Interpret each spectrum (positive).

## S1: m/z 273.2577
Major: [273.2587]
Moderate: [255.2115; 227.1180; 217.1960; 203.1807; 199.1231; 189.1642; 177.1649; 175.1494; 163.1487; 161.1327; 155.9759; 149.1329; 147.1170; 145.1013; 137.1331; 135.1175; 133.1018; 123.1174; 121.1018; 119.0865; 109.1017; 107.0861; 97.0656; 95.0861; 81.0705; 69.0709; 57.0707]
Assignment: Ion formula C20H33+; adduct and structure open. RT = 13.6 min.
Annotated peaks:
m/z 57.0707 C4H9+
m/z 69.0709 C5H9+
m/z 81.0705 C6H9+ (loss of C14H24)
m/z 95.0861 C7H11+ (loss of C13H22)
m/z 107.0861 C8H11+ (loss of C12H22)
m/z 109.1017 C8H13+ (loss of C12H20)
m/z 119.0865 C9H11+ (loss of C11H22)
m/z 121.1018 C9H13+ (loss of C11H20)
m/z 123.1174 C9H15+ (loss of C11H18)
m/z 133.1018 C10H13+ (loss of C10H20)
m/z 135.1175 C10H15+ (loss of C10H18)
m/z 137.1331 C10H17+ (loss of C10H16)
m/z 145.1013 C11H13+ (loss of C9H20)
m/z 147.1170 C11H15+ (loss of C9H18)
m/z 149.1329 C11H17+ (loss of C9H16)
m/z 161.1327 C12H17+ (loss of C8H16)
m/z 163.1487 C12H19+ (loss of C8H14)
m/z 175.1494 C13H19+ (loss of C7H14)
m/z 177.1649 C13H21+ (loss of C7H12)
m/z 189.1642 C14H21+ (loss of C6H12)
m/z 203.1807 C15H23+ (loss of C5H10)
m/z 217.1960 C16H25+ (loss of C4H8)
m/z 273.2587 C20H33+ precursor

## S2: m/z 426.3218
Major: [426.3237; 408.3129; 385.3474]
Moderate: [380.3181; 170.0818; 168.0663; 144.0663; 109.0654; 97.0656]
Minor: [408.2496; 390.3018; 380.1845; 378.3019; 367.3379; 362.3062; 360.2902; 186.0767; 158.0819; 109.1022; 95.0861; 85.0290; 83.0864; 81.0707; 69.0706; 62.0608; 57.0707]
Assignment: Ion formula C24H44NO5+; adduct and structure open. RT = 13.7 min.
Annotated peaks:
m/z 62.0608 C2H8NO+
m/z 81.0707 C6H9+
m/z 83.0864 C6H11+
m/z 95.0861 C7H11+
m/z 97.0656 C6H9O+
m/z 109.0654 C7H9O+
m/z 109.1022 C8H13+
m/z 144.0663 C6H10NO3+
m/z 168.0663 C8H10NO3+
m/z 170.0818 C8H12NO3+
m/z 186.0767 C8H12NO4+
m/z 360.2902 C23H38NO2+ (loss of CH6O3)
m/z 362.3062 C23H40NO2+ (loss of CH2O2 + H2O)
m/z 378.3019 C23H40NO3+ (loss of CH4O2)
m/z 380.3181 C23H42NO3+ (loss of CH2O2)
m/z 390.3018 C24H40NO3+ (loss of 2 H2O)
m/z 408.3129 C24H42NO4+ (loss of H2O)
m/z 426.3237 C24H44NO5+ precursor

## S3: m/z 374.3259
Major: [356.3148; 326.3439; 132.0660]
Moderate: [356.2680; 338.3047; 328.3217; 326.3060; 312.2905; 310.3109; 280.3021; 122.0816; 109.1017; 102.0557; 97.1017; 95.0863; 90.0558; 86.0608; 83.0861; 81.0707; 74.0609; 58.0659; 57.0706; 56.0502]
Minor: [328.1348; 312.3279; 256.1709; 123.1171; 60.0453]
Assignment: Ion C21H44NO4+, likely [M+H]+ of C21H43NO4; structure open. RT = 13.7 min.
Annotated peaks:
m/z 56.0502 C3H6N+
m/z 57.0706 C4H9+
m/z 58.0659 C3H8N+
m/z 60.0453 C2H6NO+
m/z 74.0609 C3H8NO+
m/z 81.0707 C6H9+
m/z 83.0861 C6H11+
m/z 86.0608 C4H8NO+
m/z 90.0558 C3H8NO2+
m/z 95.0863 C7H11+
m/z 97.1017 C7H13+
m/z 102.0557 C4H8NO2+
m/z 109.1017 C8H13+
m/z 122.0816 C4H12NO3+
m/z 123.1171 C9H15+
m/z 132.0660 C5H10NO3+
m/z 280.3021 C19H38N+ (loss of C2H6O4)
m/z 310.3109 C20H40NO+ (loss of CH2O2 + H2O)
m/z 312.2905 C19H38NO2+ (loss of C2H6O2)
m/z 312.3279 C20H42NO+ (loss of CH2O3)
m/z 326.3060 C20H40NO2+ (loss of CH4O2)
m/z 328.3217 C20H42NO2+ (loss of CH2O2)
Structure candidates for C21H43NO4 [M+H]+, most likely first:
20% CCCCCCCCCCCCCCCC(O)C(CO)NC(C)C(=O)O (in silico)
80% something else

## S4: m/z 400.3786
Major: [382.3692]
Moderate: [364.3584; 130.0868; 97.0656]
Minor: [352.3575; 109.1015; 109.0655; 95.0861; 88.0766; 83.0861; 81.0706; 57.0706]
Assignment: Ion C24H50NO3+, likely [M+H]+ of C24H49NO3; structure open. RT = 13.7 min.
Annotated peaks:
m/z 81.0706 C6H9+
m/z 83.0861 C6H11+
m/z 88.0766 C4H10NO+
m/z 97.0656 C6H9O+
m/z 109.0655 C7H9O+
m/z 130.0868 C6H12NO2+
m/z 364.3584 C24H46NO+ (loss of 2 H2O)
m/z 382.3692 C24H48NO2+ (loss of H2O)

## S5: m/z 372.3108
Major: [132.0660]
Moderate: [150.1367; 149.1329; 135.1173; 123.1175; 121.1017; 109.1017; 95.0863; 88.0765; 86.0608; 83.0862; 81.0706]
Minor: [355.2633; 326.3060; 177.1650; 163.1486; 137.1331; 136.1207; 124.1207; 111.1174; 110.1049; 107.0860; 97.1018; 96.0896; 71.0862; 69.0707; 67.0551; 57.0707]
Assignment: Ion formula C21H42NO4+; adduct and structure open. Likely class: Carboxylic acids and derivatives. RT = 13.7 min.
Annotated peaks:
m/z 57.0707 C4H9+
m/z 67.0551 C5H7+
m/z 69.0707 C5H9+
m/z 71.0862 C5H11+
m/z 81.0706 C6H9+
m/z 83.0862 C6H11+
m/z 86.0608 C4H8NO+
m/z 88.0765 C4H10NO+
m/z 95.0863 C7H11+
m/z 97.1018 C7H13+
m/z 107.0860 C8H11+
m/z 109.1017 C8H13+
m/z 111.1174 C8H15+
m/z 121.1017 C9H13+
m/z 123.1175 C9H15+
m/z 132.0660 C5H10NO3+
m/z 135.1173 C10H15+
m/z 137.1331 C10H17+
m/z 149.1329 C11H17+
m/z 163.1486 C12H19+
m/z 177.1650 C13H21+ (loss of C8H21NO4)
m/z 326.3060 C20H40NO2+ (loss of CH2O2)

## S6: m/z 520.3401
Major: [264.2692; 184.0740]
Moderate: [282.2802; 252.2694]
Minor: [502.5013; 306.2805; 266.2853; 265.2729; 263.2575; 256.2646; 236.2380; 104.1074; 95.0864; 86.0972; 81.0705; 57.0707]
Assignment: [M+H]+ of LPC 18:2, C26H50NO7P (rule-based lipid annotation). RT = 13.7 min.
Annotated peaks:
m/z 86.0972 C5H12N+
m/z 95.0864 C7H11+
m/z 184.0740 C5H15NO4P+
m/z 236.2380 C16H30N+
m/z 252.2694 C17H34N+
m/z 256.2646 C16H34NO+
m/z 264.2692 C18H34N+
m/z 266.2853 C18H36N+
m/z 282.2802 C18H36NO+

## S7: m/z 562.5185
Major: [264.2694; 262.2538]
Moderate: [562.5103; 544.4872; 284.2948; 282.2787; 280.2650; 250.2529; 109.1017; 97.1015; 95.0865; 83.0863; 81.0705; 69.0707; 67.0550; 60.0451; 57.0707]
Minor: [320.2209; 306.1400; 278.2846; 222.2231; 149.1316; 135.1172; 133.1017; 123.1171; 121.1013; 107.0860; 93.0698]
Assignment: [M+H]+ of Cer 36:3;O2, C36H67NO3 (rule-based lipid annotation). Only the total of carbons and double bonds is known. RT = 13.7 min.
Annotated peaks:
m/z 57.0707 C4H9+
m/z 60.0451 C2H6NO+
m/z 67.0550 C5H7+
m/z 69.0707 C5H9+
m/z 81.0705 C6H9+
m/z 83.0863 C6H11+
m/z 93.0698 C7H9+
m/z 95.0865 C7H11+
m/z 97.1015 C7H13+
m/z 107.0860 C8H11+
m/z 109.1017 C8H13+
m/z 121.1013 C9H13+
m/z 123.1171 C9H15+
m/z 133.1017 C10H13+
m/z 135.1172 C10H15+
m/z 222.2231 C15H28N+
m/z 262.2538 C18H32N+
m/z 264.2694 C18H34N+
m/z 278.2846 C19H36N+
m/z 280.2650 C18H34NO+
m/z 544.4872 C36H64O3+•

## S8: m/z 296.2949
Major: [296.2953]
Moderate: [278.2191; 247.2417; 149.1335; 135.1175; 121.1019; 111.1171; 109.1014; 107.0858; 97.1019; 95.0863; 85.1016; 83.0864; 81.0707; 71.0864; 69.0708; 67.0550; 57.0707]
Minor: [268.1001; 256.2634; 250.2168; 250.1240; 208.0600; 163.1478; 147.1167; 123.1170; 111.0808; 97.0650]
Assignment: Ion formula C19H38NO+; adduct and structure open. Likely class: Fatty Acyls. RT = 13.7 min.
Annotated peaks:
m/z 57.0707 C4H9+
m/z 67.0550 C5H7+
m/z 69.0708 C5H9+
m/z 71.0864 C5H11+
m/z 81.0707 C6H9+
m/z 83.0864 C6H11+
m/z 85.1016 C6H13+
m/z 95.0863 C7H11+
m/z 97.0650 C6H9O+ (loss of C13H29N)
m/z 97.1019 C7H13+ (loss of C12H25NO)
m/z 107.0858 C8H11+ (loss of C11H27NO)
m/z 109.1014 C8H13+ (loss of C11H25NO)
m/z 111.0808 C7H11O+ (loss of C12H27N)
m/z 111.1171 C8H15+ (loss of C11H23NO)
m/z 121.1019 C9H13+ (loss of C10H25NO)
m/z 123.1170 C9H15+ (loss of C10H23NO)
m/z 135.1175 C10H15+ (loss of C9H23NO)
m/z 147.1167 C11H15+ (loss of C8H23NO)
m/z 149.1335 C11H17+ (loss of C8H21NO)
m/z 296.2953 C19H38NO+ precursor

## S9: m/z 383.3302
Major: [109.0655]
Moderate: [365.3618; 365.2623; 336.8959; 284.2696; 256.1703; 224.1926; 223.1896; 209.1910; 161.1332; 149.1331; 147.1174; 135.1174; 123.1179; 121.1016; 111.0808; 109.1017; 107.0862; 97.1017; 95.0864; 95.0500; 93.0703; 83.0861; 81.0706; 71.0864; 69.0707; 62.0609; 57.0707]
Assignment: Ion formula C27H43O+; adduct and structure open. RT = 13.7 min.
Annotated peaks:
m/z 57.0707 C4H9+
m/z 69.0707 C5H9+
m/z 71.0864 C5H11+
m/z 81.0706 C6H9+
m/z 83.0861 C6H11+
m/z 93.0703 C7H9+
m/z 95.0500 C6H7O+
m/z 95.0864 C7H11+
m/z 97.1017 C7H13+
m/z 107.0862 C8H11+
m/z 109.0655 C7H9O+
m/z 109.1017 C8H13+
m/z 111.0808 C7H11O+
m/z 121.1016 C9H13+
m/z 123.1179 C9H15+
m/z 135.1174 C10H15+
m/z 147.1174 C11H15+
m/z 149.1331 C11H17+
m/z 161.1332 C12H17+
m/z 209.1910 C14H25O+ (loss of C13H18)

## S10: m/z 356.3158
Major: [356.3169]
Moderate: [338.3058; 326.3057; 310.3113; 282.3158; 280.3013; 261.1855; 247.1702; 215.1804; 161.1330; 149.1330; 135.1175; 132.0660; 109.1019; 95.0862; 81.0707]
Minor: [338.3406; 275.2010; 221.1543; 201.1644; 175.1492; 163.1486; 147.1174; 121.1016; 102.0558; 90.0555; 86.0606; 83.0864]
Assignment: Ion C21H42NO3+, likely [M+H]+ of C21H41NO3; structure open. RT = 13.7 min.
Annotated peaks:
m/z 81.0707 C6H9+
m/z 83.0864 C6H11+
m/z 86.0606 C4H8NO+
m/z 90.0555 C3H8NO2+
m/z 95.0862 C7H11+
m/z 102.0558 C4H8NO2+
m/z 109.1019 C8H13+
m/z 121.1016 C9H13+
m/z 132.0660 C5H10NO3+
m/z 135.1175 C10H15+
m/z 147.1174 C11H15+
m/z 149.1330 C11H17+
m/z 161.1330 C12H17+ (loss of C9H25NO3)
m/z 163.1486 C12H19+ (loss of C9H23NO3)
m/z 175.1492 C13H19+ (loss of C8H23NO3)
m/z 280.3013 C19H38N+ (loss of C2H4O3)
m/z 310.3113 C20H40NO+ (loss of CH2O2)
m/z 338.3058 C21H40NO2+ (loss of H2O)
m/z 356.3169 C21H42NO3+ precursor

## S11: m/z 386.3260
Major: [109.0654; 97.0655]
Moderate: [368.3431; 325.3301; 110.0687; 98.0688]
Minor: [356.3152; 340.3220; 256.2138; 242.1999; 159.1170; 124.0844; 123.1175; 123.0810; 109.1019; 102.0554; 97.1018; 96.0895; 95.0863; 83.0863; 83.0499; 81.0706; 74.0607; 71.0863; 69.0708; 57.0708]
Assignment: Ion formula C22H44NO4+; adduct and structure open. RT = 13.7 min.
Annotated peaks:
m/z 57.0708 C4H9+
m/z 71.0863 C5H11+
m/z 81.0706 C6H9+
m/z 83.0499 C5H7O+
m/z 83.0863 C6H11+
m/z 95.0863 C7H11+
m/z 97.0655 C6H9O+
m/z 97.1018 C7H13+
m/z 109.0654 C7H9O+
m/z 109.1019 C8H13+
m/z 123.0810 C8H11O+
m/z 123.1175 C9H15+
m/z 340.3220 C21H42NO2+ (loss of CH2O2)

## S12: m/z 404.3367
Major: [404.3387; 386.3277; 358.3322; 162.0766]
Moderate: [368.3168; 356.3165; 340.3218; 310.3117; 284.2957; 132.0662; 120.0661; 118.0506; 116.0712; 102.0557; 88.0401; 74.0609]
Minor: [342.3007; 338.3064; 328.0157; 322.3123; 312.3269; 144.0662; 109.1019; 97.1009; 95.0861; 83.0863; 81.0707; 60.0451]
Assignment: Ion C22H46NO5+, likely [M+H]+ of C22H45NO5; structure open. RT = 13.7 min.
Annotated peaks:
m/z 60.0451 C2H6NO+
m/z 74.0609 C3H8NO+
m/z 81.0707 C6H9+
m/z 83.0863 C6H11+
m/z 88.0401 C3H6NO2+
m/z 95.0861 C7H11+
m/z 97.1009 C7H13+
m/z 102.0557 C4H8NO2+
m/z 109.1019 C8H13+
m/z 116.0712 C5H10NO2+
m/z 118.0506 C4H8NO3+
m/z 120.0661 C4H10NO3+
m/z 132.0662 C5H10NO3+
m/z 144.0662 C6H10NO3+
m/z 162.0766 C6H12NO4+
m/z 284.2957 C18H38NO+ (loss of C4H8O4)
m/z 310.3117 C20H40NO+ (loss of C2H6O4)
m/z 312.3269 C20H42NO+ (loss of C2H4O4)
m/z 322.3123 C21H40NO+ (loss of CH6O4)
m/z 340.3218 C21H42NO2+ (loss of CH2O2 + H2O)
m/z 342.3007 C20H40NO3+ (loss of C2H6O2)
m/z 356.3165 C21H42NO3+ (loss of CH4O2)
m/z 358.3322 C21H44NO3+ (loss of CH2O2)
m/z 368.3168 C22H42NO3+ (loss of 2 H2O)
m/z 386.3277 C22H44NO4+ (loss of H2O)
m/z 404.3387 C22H46NO5+ precursor

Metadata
Source given for the study: cereal vinegar sediment (food)
Instrument: Q Exactive HF-X
Study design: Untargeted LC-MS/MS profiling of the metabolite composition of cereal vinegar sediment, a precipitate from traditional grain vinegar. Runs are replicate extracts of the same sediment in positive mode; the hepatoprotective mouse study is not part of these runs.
This injection: method: positive mode, HSS T3, Q Exactive HF-X; extract: 80% methanol; material: cereal vinegar sediment
Study: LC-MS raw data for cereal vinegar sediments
